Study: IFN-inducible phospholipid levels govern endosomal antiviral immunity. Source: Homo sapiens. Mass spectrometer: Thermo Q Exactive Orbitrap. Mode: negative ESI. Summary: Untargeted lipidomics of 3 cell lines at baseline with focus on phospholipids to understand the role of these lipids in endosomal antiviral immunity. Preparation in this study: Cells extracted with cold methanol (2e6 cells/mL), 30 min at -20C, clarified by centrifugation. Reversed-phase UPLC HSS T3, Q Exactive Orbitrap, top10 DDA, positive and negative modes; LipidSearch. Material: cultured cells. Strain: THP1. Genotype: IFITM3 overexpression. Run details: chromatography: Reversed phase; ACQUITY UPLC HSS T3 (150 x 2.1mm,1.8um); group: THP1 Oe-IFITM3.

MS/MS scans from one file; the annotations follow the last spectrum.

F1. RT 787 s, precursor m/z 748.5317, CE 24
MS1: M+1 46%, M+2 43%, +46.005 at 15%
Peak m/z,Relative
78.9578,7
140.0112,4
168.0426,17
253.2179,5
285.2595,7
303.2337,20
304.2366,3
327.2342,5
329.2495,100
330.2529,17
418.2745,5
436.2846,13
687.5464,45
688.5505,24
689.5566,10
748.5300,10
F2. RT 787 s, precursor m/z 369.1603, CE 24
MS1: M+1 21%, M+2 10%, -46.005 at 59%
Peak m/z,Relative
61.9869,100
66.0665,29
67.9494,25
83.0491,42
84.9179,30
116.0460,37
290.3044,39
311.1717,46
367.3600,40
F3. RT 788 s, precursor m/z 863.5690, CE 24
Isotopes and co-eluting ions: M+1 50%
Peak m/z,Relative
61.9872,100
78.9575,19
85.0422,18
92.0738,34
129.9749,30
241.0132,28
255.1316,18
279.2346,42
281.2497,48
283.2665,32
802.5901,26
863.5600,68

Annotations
F1 (748.5317): Peaks explained: 329.2495 C22H33O2-, 303.2337 C20H31O2-, 168.0426 C4H11NO4P-. Composition C43H75NO7P-; not identified further. Likely class: Glycerophospholipids. Confidence 0.98.
F2 (369.1603): No annotation.
F3 (863.5690): Lipid: PI 18:0_18:1 (C45H85O13P, [M-H]-).
